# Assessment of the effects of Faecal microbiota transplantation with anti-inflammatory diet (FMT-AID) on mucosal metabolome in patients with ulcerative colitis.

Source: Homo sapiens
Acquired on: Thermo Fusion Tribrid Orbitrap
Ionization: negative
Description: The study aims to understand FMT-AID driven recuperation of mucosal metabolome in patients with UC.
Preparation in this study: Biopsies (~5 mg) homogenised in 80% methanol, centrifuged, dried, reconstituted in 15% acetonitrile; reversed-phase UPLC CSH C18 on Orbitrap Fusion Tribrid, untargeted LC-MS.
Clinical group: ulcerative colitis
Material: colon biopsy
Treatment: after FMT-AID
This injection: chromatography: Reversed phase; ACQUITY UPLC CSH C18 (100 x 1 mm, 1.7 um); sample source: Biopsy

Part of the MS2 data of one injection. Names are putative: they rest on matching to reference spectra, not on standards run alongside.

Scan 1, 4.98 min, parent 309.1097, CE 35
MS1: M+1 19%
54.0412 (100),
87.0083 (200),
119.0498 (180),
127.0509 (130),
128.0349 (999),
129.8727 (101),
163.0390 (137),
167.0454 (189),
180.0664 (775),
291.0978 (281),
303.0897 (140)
C14H18N2O6, seen as [M-H]-. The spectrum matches Glutamyltyrosine, NC(CCC(O)=NC(Cc1ccc(O)cc1)C(=O)O)C(=O)O (MSI level 2).
Peak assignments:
- 119.0498 C8H7O-
- 127.0509 C5H7N2O2-
- 128.0349 C5H6NO3-
- 163.0390 C9H7O3- (piece *C(Cc1ccc(O)cc1)C(=O)O)
- 167.0454 C7H7N2O3-
- 180.0664 C9H10NO3-
- 291.0978 C14H15N2O5- (loss of H2O)

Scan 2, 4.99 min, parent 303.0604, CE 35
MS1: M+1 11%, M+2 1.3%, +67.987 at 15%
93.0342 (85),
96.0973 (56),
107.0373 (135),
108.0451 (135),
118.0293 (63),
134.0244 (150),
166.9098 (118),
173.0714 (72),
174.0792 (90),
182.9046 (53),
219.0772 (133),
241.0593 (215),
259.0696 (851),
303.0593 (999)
Ion C12H12N2NaO6-, likely [M+Na-2H]- of C12H14N2O6; structure open. Another ion of the same compound would help confirm this.
Peak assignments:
- 93.0342 C6H5O-
- 107.0373 C6H5NO-•
- 108.0451 C6H6NO-
- 118.0293 C7H4NO-
- 134.0244 C7H4NO2-
- 173.0714 C10H9N2O-
- 174.0792 C10H10N2O-•
- 219.0772 C11H11N2O3- (loss of CHNaO3)
- 241.0593 C11H10N2NaO3- (loss of CH2O3)
- 259.0696 C11H12N2NaO4- (loss of CO2)
- 303.0593 C12H12N2NaO6- (precursor)

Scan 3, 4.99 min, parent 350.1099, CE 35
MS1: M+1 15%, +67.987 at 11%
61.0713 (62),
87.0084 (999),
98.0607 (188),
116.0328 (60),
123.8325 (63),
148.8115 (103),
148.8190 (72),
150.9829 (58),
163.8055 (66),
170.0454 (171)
Ion C13H20NO10-, likely [M-H]- of C13H21NO10; structure open.
Possible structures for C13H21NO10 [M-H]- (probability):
- N-Acetyl-9-O-acetylneuraminic acid, CC(=O)NC1C(O)CC(O)(C(=O)O)OC1C(O)C(O)COC(C)=O, p=0.47
- 7-O-Acetyl-N-acetylneuraminic acid, CC(=O)NC1C(O)CC(O)(C(=O)O)OC1C(OC(C)=O)C(O)CO, p=0.10
- CC(=O)NC(C(O)CC(=O)C(=O)O)C(O)C(O)C(O)COC(C)=O, p=0.05
- CC(=O)NC1C(O)CC(O)(C(=O)O)OC1C(O)C(CO)OC(C)=O, p=0.04
- CC(=O)NC1C(OC(C)=O)CC(O)(C(=O)O)OC1C(O)C(O)CO, p=0.03
- not listed, p=0.31
Peak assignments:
- 87.0084 C3H3O3-
- 98.0607 C5H8NO-
- 170.0454 C7H8NO4-

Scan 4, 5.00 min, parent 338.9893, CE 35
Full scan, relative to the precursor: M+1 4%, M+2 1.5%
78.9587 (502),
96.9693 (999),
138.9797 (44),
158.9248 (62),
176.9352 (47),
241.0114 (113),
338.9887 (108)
Ion C6H13O12P2-, likely [M-H]- of C6H14O12P2; structure open.
Possible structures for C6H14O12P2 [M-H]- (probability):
- Fosfructose, O=P(O)(O)OCC1OC(O)(COP(=O)(O)O)C(O)C1O, p=0.30
- 1,6-di-O-phosphono-fructose, O=C(COP(=O)(O)O)C(O)C(O)C(O)COP(=O)(O)O, p=0.14
- Fructose 2,6-bisphosphate, O=P(O)(O)OCC1OC(CO)(OP(=O)(O)O)C(O)C1O, p=0.13
- not listed, p=0.43
Peak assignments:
- 78.9587 O3P-
- 96.9693 H2O4P-
- 138.9797 C2H4O5P-
- 241.0114 C6H10O8P- (loss of H3PO4)
- 338.9887 C6H13O12P2- (precursor)

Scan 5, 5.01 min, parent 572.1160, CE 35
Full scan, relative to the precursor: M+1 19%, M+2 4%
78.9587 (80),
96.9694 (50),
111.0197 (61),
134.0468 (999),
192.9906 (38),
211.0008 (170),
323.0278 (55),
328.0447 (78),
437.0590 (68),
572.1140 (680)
Ion C19H23N7O12P-, likely [M-H]- of C19H24N7O12P; structure open.
Possible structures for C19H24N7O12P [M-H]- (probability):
- Nc1ncnc2c1ncn2C1OC(CO)C(OP(=O)(O)OCC2OC(n3ccc(=O)[nH]c3=O)C(O)C2O)C1O, p=0.48
- Uridylyladenosine, Nc1ncnc2c1ncn2C1OC(COP(=O)(O)OC2C(CO)OC(n3ccc(=O)[nH]c3=O)C2O)C(O)C1O, p=0.15
- Nc1ncnc2c1ncn2C1OC(CO)C(O)C1OP(=O)(O)OCC1OC(n2ccc(=O)[nH]c2=O)C(O)C1O, p=0.07
- Nc1ncnc2c1ncn2C1OC(COP(=O)(O)OC2C(O)C(CO)OC2n2ccc(O)nc2=O)C(O)C1O, p=0.05
- not listed, p=0.25
Peak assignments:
- 78.9587 O3P-
- 96.9694 H2O4P-
- 111.0197 C4H3N2O2-
- 134.0468 C5H4N5-
- 211.0008 C5H8O7P-
- 572.1140 C19H23N7O12P- (precursor)

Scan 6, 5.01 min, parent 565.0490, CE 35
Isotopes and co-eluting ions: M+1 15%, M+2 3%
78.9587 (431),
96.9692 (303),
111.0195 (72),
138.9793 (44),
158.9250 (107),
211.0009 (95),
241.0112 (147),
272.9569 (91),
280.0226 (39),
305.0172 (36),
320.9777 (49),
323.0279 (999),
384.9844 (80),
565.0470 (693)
Uridine diphosphate glucose, C15H24N2O17P2, [M-H]-, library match (level 2). SMILES O=c1nc(O)ccn1C1OC(COP(=O)(O)OP(=O)(O)OC2OC(CO)C(O)C(O)C2O)C(O)C1O A positional isomer or stereoisomer could give the same spectrum.
Peak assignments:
- 78.9587 O3P-
- 96.9692 H2O4P-
- 111.0195 C4H3N2O2-
- 138.9793 C2H4O5P-
- 211.0009 C5H8O7P-
- 241.0112 C6H10O8P-
- 280.0226 C8H11NO8P-
- 320.9777 C6H11O11P2-
- 384.9844 C9H11N2O11P2-
- 565.0470 C15H23N2O17P2- (precursor)

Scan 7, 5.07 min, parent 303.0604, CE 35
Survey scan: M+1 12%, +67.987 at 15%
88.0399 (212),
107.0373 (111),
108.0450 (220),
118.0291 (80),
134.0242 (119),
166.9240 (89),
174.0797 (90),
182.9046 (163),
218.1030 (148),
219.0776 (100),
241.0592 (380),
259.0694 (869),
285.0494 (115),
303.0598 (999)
Ion C12H12N2NaO6-, likely [M+Na-2H]- of C12H14N2O6; structure open. Another ion of the same compound would help confirm this.
Peak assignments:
- 88.0399 C3H6NO2-
- 107.0373 C6H5NO-•
- 108.0450 C6H6NO-
- 118.0291 C7H4NO-
- 134.0242 C7H4NO2-
- 174.0797 C10H10N2O-•
- 219.0776 C11H11N2O3- (loss of CHNaO3)
- 241.0592 C11H10N2NaO3- (loss of CH2O3)
- 259.0694 C11H12N2NaO4- (loss of CO2)
- 285.0494 C12H10N2NaO5- (loss of H2O)
- 303.0598 C12H12N2NaO6- (precursor)

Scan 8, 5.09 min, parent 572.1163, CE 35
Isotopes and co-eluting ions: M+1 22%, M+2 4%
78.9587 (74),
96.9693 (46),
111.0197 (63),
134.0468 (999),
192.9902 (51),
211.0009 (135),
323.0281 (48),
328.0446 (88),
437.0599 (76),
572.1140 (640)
Ion C19H23N7O12P-, likely [M-H]- of C19H24N7O12P; structure open.
Possible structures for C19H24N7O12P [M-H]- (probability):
- Nc1ncnc2c1ncn2C1OC(CO)C(OP(=O)(O)OCC2OC(n3ccc(=O)[nH]c3=O)C(O)C2O)C1O, p=0.48
- Uridylyladenosine, Nc1ncnc2c1ncn2C1OC(COP(=O)(O)OC2C(CO)OC(n3ccc(=O)[nH]c3=O)C2O)C(O)C1O, p=0.15
- Nc1ncnc2c1ncn2C1OC(CO)C(O)C1OP(=O)(O)OCC1OC(n2ccc(=O)[nH]c2=O)C(O)C1O, p=0.07
- Nc1ncnc2c1ncn2C1OC(COP(=O)(O)OC2C(O)C(CO)OC2n2ccc(O)nc2=O)C(O)C1O, p=0.05
- not listed, p=0.25
Peak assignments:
- 78.9587 O3P-
- 96.9693 H2O4P-
- 111.0197 C4H3N2O2-
- 134.0468 C5H4N5-
- 192.9902 C5H6O6P-
- 211.0009 C5H8O7P-
- 572.1140 C19H23N7O12P- (precursor)

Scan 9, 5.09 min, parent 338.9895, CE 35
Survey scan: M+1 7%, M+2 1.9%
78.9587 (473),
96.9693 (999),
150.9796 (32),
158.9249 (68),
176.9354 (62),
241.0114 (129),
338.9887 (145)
Ion C6H13O12P2-, likely [M-H]- of C6H14O12P2; structure open.
Possible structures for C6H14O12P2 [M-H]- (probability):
- Fosfructose, O=P(O)(O)OCC1OC(O)(COP(=O)(O)O)C(O)C1O, p=0.30
- 1,6-di-O-phosphono-fructose, O=C(COP(=O)(O)O)C(O)C(O)C(O)COP(=O)(O)O, p=0.14
- Fructose 2,6-bisphosphate, O=P(O)(O)OCC1OC(CO)(OP(=O)(O)O)C(O)C1O, p=0.13
- not listed, p=0.43
Peak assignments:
- 78.9587 O3P-
- 96.9693 H2O4P-
- 241.0114 C6H10O8P- (loss of H3PO4)
- 338.9887 C6H13O12P2- (precursor)

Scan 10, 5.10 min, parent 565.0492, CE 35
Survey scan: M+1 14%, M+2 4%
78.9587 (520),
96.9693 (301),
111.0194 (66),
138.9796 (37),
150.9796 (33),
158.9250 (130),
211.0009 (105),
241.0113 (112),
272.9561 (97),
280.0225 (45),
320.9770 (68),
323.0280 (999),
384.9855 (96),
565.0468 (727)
Putatively Uridine diphosphate glucose (C15H24N2O17P2, [M-H]-): O=c1nc(O)ccn1C1OC(COP(=O)(O)OP(=O)(O)OC2OC(CO)C(O)C(O)C2O)C(O)C1O A positional isomer or stereoisomer could give the same spectrum.
Peak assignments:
- 78.9587 O3P-
- 96.9693 H2O4P-
- 111.0194 C4H3N2O2-
- 138.9796 C2H4O5P-
- 150.9796 C3H4O5P-
- 211.0009 C5H8O7P-
- 241.0113 C6H10O8P-
- 280.0225 C8H11NO8P-
- 320.9770 C6H11O11P2-
- 384.9855 C14H11O9P2-
- 565.0468 C15H23N2O17P2- (precursor)

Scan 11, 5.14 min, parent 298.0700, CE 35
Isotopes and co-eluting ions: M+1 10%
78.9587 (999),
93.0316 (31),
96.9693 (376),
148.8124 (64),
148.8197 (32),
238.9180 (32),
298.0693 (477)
Ion C9H17NO8P-, likely [M-H]- of C9H18NO8P; structure open.
Possible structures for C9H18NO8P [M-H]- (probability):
- O=C(O)C1CCCN1CC(O)C(O)COP(=O)(O)O, p=0.20
- Phosphopantothenic acid, CC(C)(COP(=O)(O)O)C(O)C(=O)NCCC(=O)O, p=0.20
- not listed, p=0.60
Peak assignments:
- 78.9587 O3P-
- 96.9693 H2O4P-
- 298.0693 C9H17NO8P- (precursor)

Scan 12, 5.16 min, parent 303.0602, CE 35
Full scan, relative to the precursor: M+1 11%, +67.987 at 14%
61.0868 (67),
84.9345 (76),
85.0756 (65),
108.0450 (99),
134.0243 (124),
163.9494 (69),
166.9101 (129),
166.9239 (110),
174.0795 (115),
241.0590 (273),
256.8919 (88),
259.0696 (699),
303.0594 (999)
Ion C12H12N2NaO6-, likely [M+Na-2H]- of C12H14N2O6; structure open. Another ion of the same compound would help confirm this.
Peak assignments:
- 108.0450 C6H6NO-
- 134.0243 C7H4NO2-
- 174.0795 C10H10N2O-•
- 241.0590 C11H10N2NaO3- (loss of CH2O3)
- 259.0696 C11H12N2NaO4- (loss of CO2)
- 303.0594 C12H12N2NaO6- (precursor)

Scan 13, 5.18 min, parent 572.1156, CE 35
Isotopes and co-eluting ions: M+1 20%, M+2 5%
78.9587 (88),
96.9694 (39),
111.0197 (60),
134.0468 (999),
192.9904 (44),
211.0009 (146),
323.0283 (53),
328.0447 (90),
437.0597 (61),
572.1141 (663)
Ion C19H23N7O12P-, likely [M-H]- of C19H24N7O12P; structure open.
Possible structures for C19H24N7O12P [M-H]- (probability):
- Nc1ncnc2c1ncn2C1OC(CO)C(OP(=O)(O)OCC2OC(n3ccc(=O)[nH]c3=O)C(O)C2O)C1O, p=0.48
- Uridylyladenosine, Nc1ncnc2c1ncn2C1OC(COP(=O)(O)OC2C(CO)OC(n3ccc(=O)[nH]c3=O)C2O)C(O)C1O, p=0.15
- Nc1ncnc2c1ncn2C1OC(CO)C(O)C1OP(=O)(O)OCC1OC(n2ccc(=O)[nH]c2=O)C(O)C1O, p=0.07
- Nc1ncnc2c1ncn2C1OC(COP(=O)(O)OC2C(O)C(CO)OC2n2ccc(O)nc2=O)C(O)C1O, p=0.05
- not listed, p=0.25
Peak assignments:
- 78.9587 O3P-
- 111.0197 C4H3N2O2-
- 134.0468 C5H4N5-
- 572.1141 C19H23N7O12P- (precursor)

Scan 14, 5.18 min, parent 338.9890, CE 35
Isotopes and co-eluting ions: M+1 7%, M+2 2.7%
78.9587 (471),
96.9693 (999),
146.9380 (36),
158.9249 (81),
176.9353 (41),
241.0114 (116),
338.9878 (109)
Ion C6H13O12P2-, likely [M-H]- of C6H14O12P2; structure open.
Possible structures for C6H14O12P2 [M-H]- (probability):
- Fosfructose, O=P(O)(O)OCC1OC(O)(COP(=O)(O)O)C(O)C1O, p=0.30
- 1,6-di-O-phosphono-fructose, O=C(COP(=O)(O)O)C(O)C(O)C(O)COP(=O)(O)O, p=0.14
- Fructose 2,6-bisphosphate, O=P(O)(O)OCC1OC(CO)(OP(=O)(O)O)C(O)C1O, p=0.13
- not listed, p=0.43
Peak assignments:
- 78.9587 O3P-
- 96.9693 H2O4P-
- 241.0114 C6H10O8P- (loss of H3PO4)
- 338.9878 C6H13O12P2- (precursor)

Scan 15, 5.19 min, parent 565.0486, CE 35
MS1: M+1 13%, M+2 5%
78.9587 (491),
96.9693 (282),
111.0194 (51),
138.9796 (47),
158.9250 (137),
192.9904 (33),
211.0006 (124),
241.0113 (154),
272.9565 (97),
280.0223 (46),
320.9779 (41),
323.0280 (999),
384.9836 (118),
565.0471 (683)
C15H24N2O17P2, seen as [M-H]-. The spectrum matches Uridine diphosphate glucose, O=c1nc(O)ccn1C1OC(COP(=O)(O)OP(=O)(O)OC2OC(CO)C(O)C(O)C2O)C(O)C1O (MSI level 2). Isomers are not excluded.
Peak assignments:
- 78.9587 O3P-
- 96.9693 H2O4P-
- 111.0194 C4H3N2O2-
- 138.9796 C2H4O5P-
- 211.0006 C5H8O7P-
- 241.0113 C6H10O8P-
- 280.0223 C8H11NO8P-
- 384.9836 C9H11N2O11P2-
- 565.0471 C15H23N2O17P2- (precursor)

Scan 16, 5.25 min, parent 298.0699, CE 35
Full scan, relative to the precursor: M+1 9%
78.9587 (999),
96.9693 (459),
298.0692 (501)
Ion formula C9H17NO8P-; adduct and structure open.
Peak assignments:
- 78.9587 O3P-
- 96.9693 H2O4P-
- 298.0692 C9H17NO8P- (precursor)

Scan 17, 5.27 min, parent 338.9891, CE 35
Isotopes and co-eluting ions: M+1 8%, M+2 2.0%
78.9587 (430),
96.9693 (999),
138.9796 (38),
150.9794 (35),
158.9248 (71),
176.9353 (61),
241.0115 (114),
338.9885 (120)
Ion C6H13O12P2-, likely [M-H]- of C6H14O12P2; structure open. Likely class: Organooxygen compounds.
Possible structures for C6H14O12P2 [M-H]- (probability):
- Fosfructose, O=P(O)(O)OCC1OC(O)(COP(=O)(O)O)C(O)C1O, p=0.30
- 1,6-di-O-phosphono-fructose, O=C(COP(=O)(O)O)C(O)C(O)C(O)COP(=O)(O)O, p=0.14
- Fructose 2,6-bisphosphate, O=P(O)(O)OCC1OC(CO)(OP(=O)(O)O)C(O)C1O, p=0.13
- not listed, p=0.43
Peak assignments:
- 78.9587 O3P-
- 96.9693 H2O4P-
- 241.0115 C6H10O8P- (loss of H3PO4)
- 338.9885 C6H13O12P2- (precursor)

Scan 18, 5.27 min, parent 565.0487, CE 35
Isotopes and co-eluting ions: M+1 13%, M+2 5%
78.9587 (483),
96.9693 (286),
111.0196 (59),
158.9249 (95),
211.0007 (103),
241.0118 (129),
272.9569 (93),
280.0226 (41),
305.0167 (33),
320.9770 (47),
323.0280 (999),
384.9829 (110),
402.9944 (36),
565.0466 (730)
Uridine diphosphate glucose, C15H24N2O17P2, [M-H]-, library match (level 2). SMILES O=c1nc(O)ccn1C1OC(COP(=O)(O)OP(=O)(O)OC2OC(CO)C(O)C(O)C2O)C(O)C1O Stereochemistry is not determined.
Peak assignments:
- 78.9587 O3P-
- 96.9693 H2O4P-
- 111.0196 C4H3N2O2-
- 211.0007 C5H8O7P-
- 241.0118 C6H10O8P-
- 280.0226 C8H11NO8P-
- 305.0167 C9H10N2O8P-
- 320.9770 C6H11O11P2-
- 384.9829 C9H11N2O11P2-
- 402.9944 C9H13N2O12P2-
- 565.0466 C15H23N2O17P2- (precursor)

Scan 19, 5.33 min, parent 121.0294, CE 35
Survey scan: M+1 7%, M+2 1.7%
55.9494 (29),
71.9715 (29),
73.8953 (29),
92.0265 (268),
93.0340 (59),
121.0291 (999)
Ion C7H5O2-, likely [M-H]- of C7H6O2; structure open. Likely class: Organooxygen compounds.
Possible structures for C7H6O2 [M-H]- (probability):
- 4-hydroxybenzaldehyde, O=Cc1ccc(O)cc1, p=0.47
- 3-Hydroxybenzaldehyde, O=Cc1cccc(O)c1, p=0.14
- 2-Hydroxybenzaldehyde, O=Cc1ccccc1O, p=0.10
- not listed, p=0.29
Peak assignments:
- 92.0265 C6H4O-•
- 93.0340 C6H5O- (loss of CO)
- 121.0291 C7H5O2- (precursor)

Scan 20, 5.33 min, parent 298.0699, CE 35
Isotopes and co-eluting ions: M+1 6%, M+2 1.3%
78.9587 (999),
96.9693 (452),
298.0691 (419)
Ion C9H17NO8P-, likely [M-H]- of C9H18NO8P; structure open.
Possible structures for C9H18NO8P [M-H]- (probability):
- Phosphopantothenic acid, CC(C)(COP(=O)(O)O)C(O)C(=O)NCCC(=O)O, p=0.46
- not listed, p=0.54
Peak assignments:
- 78.9587 O3P-
- 96.9693 H2O4P-
- 298.0691 C9H17NO8P- (precursor)

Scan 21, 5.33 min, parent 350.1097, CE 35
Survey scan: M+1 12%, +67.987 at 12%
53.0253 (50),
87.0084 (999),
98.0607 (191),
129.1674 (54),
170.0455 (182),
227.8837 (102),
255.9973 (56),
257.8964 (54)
Ion C13H20NO10-, likely [M-H]- of C13H21NO10; structure open. Likely class: Organooxygen compounds.
Possible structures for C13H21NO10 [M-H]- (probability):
- N-Acetyl-9-O-acetylneuraminic acid, CC(=O)NC1C(O)CC(O)(C(=O)O)OC1C(O)C(O)COC(C)=O, p=0.49
- 7-O-Acetyl-N-acetylneuraminic acid, CC(=O)NC1C(O)CC(O)(C(=O)O)OC1C(OC(C)=O)C(O)CO, p=0.11
- CC(=O)NC1C(OC(C)=O)CC(O)(C(=O)O)OC1C(O)C(O)CO, p=0.06
- CC(=O)NC1C(O)CC(O)(C(=O)O)OC1C(O)C(CO)OC(C)=O, p=0.04
- not listed, p=0.30
Peak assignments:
- 87.0084 C3H3O3-
- 98.0607 C5H8NO-
- 170.0455 C7H8NO4-

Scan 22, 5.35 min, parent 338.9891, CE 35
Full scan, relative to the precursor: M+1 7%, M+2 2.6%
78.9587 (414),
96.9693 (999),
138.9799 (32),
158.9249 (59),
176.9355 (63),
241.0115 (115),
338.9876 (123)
Ion C6H13O12P2-, likely [M-H]- of C6H14O12P2; structure open. Likely class: Organooxygen compounds.
Possible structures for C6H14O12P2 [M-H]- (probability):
- Fosfructose, O=P(O)(O)OCC1OC(O)(COP(=O)(O)O)C(O)C1O, p=0.30
- 1,6-di-O-phosphono-fructose, O=C(COP(=O)(O)O)C(O)C(O)C(O)COP(=O)(O)O, p=0.14
- Fructose 2,6-bisphosphate, O=P(O)(O)OCC1OC(CO)(OP(=O)(O)O)C(O)C1O, p=0.13
- not listed, p=0.43
Peak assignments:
- 78.9587 O3P-
- 96.9693 H2O4P-
- 241.0115 C6H10O8P- (loss of H3PO4)
- 338.9876 C6H13O12P2- (precursor)

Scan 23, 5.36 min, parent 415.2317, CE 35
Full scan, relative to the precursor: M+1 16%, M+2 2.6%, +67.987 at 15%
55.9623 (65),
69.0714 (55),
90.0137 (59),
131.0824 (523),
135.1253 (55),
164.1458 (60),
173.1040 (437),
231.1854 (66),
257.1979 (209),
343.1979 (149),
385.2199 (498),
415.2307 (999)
Ion C17H31N6O6-, likely [M-H]- of C17H32N6O6; structure open.
Peak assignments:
- 69.0714 C5H9-
- 131.0824 C5H11N2O2-
- 135.1253 C4H15N4O-
- 173.1040 C6H13N4O2-
- 231.1854 C15H23N2-
- 257.1979 C12H25N4O2-
- 343.1979 C15H27N4O5- (loss of C2H4N2O)
- 385.2199 C16H29N6O5- (loss of CH2O)
- 415.2307 C17H31N6O6- (precursor)

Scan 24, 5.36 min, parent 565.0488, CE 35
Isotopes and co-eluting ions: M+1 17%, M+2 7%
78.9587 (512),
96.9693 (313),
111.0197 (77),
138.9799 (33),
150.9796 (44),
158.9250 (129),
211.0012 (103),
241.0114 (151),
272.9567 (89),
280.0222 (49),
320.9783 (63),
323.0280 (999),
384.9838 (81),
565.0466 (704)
[M-H]- of Uridine diphosphate glucose (C15H24N2O17P2); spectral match. O=c1nc(O)ccn1C1OC(COP(=O)(O)OP(=O)(O)OC2OC(CO)C(O)C(O)C2O)C(O)C1O Isomers are not excluded.
Peak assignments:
- 78.9587 O3P-
- 96.9693 H2O4P-
- 111.0197 C4H3N2O2-
- 138.9799 C2H4O5P-
- 150.9796 C3H4O5P-
- 211.0012 C5H8O7P-
- 241.0114 C6H10O8P-
- 280.0222 C8H11NO8P-
- 384.9838 C9H11N2O11P2-
- 565.0466 C15H23N2O17P2- (precursor)

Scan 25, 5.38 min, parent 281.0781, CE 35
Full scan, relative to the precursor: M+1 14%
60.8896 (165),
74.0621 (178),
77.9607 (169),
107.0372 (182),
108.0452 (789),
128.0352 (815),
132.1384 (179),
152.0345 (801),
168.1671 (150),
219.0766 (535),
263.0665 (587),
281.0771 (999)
Ion C12H13N2O6-, likely [M-H]- of C12H14N2O6; structure open.
Possible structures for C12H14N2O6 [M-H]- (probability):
- NC(CCC(=O)Nc1ccc(O)c(C(=O)O)c1)C(=O)O, p=0.08
- NC(CCC(=O)Nc1cc(C(=O)O)ccc1O)C(=O)O (in silico), p=0.07
- not listed, p=0.85
Peak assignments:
- 107.0372 C6H5NO-•
- 108.0452 C6H6NO-
- 128.0352 C5H6NO3-
- 152.0345 C7H6NO3-
- 219.0766 C11H11N2O3- (loss of CH2O3)
- 263.0665 C12H11N2O5- (loss of H2O)
- 281.0771 C12H13N2O6- (precursor)

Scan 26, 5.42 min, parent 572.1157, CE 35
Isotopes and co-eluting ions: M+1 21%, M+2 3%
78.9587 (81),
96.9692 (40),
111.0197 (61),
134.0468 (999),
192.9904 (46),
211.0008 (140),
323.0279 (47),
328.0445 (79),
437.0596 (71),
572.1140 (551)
Ion C19H23N7O12P-, likely [M-H]- of C19H24N7O12P; structure open.
Possible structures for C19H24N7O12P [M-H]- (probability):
- Nc1ncnc2c1ncn2C1OC(CO)C(OP(=O)(O)OCC2OC(n3ccc(=O)[nH]c3=O)C(O)C2O)C1O, p=0.48
- Uridylyladenosine, Nc1ncnc2c1ncn2C1OC(COP(=O)(O)OC2C(CO)OC(n3ccc(=O)[nH]c3=O)C2O)C(O)C1O, p=0.15
- Nc1ncnc2c1ncn2C1OC(CO)C(O)C1OP(=O)(O)OCC1OC(n2ccc(=O)[nH]c2=O)C(O)C1O, p=0.07
- Nc1ncnc2c1ncn2C1OC(COP(=O)(O)OC2C(O)C(CO)OC2n2ccc(O)nc2=O)C(O)C1O, p=0.05
- not listed, p=0.25
Peak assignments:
- 78.9587 O3P-
- 96.9692 H2O4P-
- 111.0197 C4H3N2O2-
- 134.0468 C5H4N5-
- 192.9904 C5H6O6P-
- 211.0008 C5H8O7P-
- 572.1140 C19H23N7O12P- (precursor)

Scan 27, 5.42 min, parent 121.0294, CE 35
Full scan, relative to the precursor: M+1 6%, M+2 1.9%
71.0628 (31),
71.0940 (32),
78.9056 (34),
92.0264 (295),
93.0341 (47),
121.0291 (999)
Ion C7H5O2-, likely [M-H]- of C7H6O2; structure open.
Possible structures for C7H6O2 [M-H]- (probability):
- 4-hydroxybenzaldehyde, O=Cc1ccc(O)cc1, p=0.48
- 3-Hydroxybenzaldehyde, O=Cc1cccc(O)c1, p=0.12
- 2-Hydroxybenzaldehyde, O=Cc1ccccc1O, p=0.08
- not listed, p=0.32
Peak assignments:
- 92.0264 C6H4O-•
- 93.0341 C6H5O- (loss of CO)
- 121.0291 C7H5O2- (precursor)

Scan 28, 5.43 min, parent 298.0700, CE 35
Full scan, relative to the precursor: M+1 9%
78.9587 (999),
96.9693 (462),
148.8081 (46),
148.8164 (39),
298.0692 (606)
Ion C9H17NO8P-, likely [M-H]- of C9H18NO8P; structure open.
Possible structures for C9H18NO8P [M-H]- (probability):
- O=C(O)C1CCCN1CC(O)C(O)COP(=O)(O)O, p=0.20
- Phosphopantothenic acid, CC(C)(COP(=O)(O)O)C(O)C(=O)NCCC(=O)O, p=0.20
- not listed, p=0.60
Peak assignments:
- 78.9587 O3P-
- 96.9693 H2O4P-
- 298.0692 C9H17NO8P- (precursor)

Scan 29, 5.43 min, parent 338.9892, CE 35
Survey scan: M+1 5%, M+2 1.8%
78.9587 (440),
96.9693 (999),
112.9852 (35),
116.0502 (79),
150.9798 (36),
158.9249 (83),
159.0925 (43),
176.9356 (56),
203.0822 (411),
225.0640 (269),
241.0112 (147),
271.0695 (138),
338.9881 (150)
Ion C6H13O12P2-, likely [M-H]- of C6H14O12P2; structure open. Likely class: Organooxygen compounds.
Possible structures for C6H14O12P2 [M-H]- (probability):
- Fructose 2,6-bisphosphate, O=P(O)(O)OCC1OC(CO)(OP(=O)(O)O)C(O)C1O, p=0.30
- 1,6-di-O-phosphono-fructose, O=C(COP(=O)(O)O)C(O)C(O)C(O)COP(=O)(O)O, p=0.18
- Fosfructose, O=P(O)(O)OCC1OC(O)(COP(=O)(O)O)C(O)C1O, p=0.15
- O=C(C(CO)OP(=O)(O)O)C(O)C(O)COP(=O)(O)O, p=0.07
- O=P(O)(O)OCC1OC(O)C(O)C(OP(=O)(O)O)C1O, p=0.06
- not listed, p=0.24
Peak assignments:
- 78.9587 O3P-
- 96.9693 H2O4P-
- 241.0112 C6H10O8P- (loss of H3PO4)
- 338.9881 C6H13O12P2- (precursor)

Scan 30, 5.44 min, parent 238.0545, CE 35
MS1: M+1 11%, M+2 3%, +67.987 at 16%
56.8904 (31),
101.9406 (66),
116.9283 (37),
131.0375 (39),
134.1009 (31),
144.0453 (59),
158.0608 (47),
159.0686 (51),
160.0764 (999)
Ion C11H12NO3S-, likely [M-H]- of C11H13NO3S; structure open.
Peak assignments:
- 144.0453 C9H6NO- (loss of C2H6O2S)
- 158.0608 C10H8NO- (loss of CH4O2S)
- 160.0764 C10H10NO- (loss of CH2O2S)

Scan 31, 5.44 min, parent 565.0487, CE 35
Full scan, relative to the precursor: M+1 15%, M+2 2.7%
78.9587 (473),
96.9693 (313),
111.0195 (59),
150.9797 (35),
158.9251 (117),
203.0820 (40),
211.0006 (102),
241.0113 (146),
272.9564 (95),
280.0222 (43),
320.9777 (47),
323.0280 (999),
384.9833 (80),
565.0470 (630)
Putatively Uridine diphosphate glucose (C15H24N2O17P2, [M-H]-): OC1C(O)C(CO)OC(OP(=O)(O)OP(=O)(O)OCC2OC(n3ccc(O)nc3=O)C(O)C2O)C1O No standard was run, so an isomer is possible.
Peak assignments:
- 78.9587 O3P-
- 96.9693 H2O4P-
- 111.0195 C4H3N2O2-
- 150.9797 C3H4O5P-
- 211.0006 C5H8O7P-
- 241.0113 C6H10O8P-
- 280.0222 C8H11NO8P-
- 320.9777 C6H11O11P2-
- 384.9833 C9H11N2O11P2-
- 565.0470 C15H23N2O17P2- (precursor)

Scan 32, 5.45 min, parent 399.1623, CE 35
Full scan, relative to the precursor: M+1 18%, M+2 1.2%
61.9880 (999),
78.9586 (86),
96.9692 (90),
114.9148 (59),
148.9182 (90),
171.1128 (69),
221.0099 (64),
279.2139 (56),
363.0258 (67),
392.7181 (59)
No confident match or formula.

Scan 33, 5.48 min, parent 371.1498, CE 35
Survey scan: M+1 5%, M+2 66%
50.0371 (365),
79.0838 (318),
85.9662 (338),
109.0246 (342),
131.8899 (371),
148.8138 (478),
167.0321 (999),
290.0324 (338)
Unassigned.
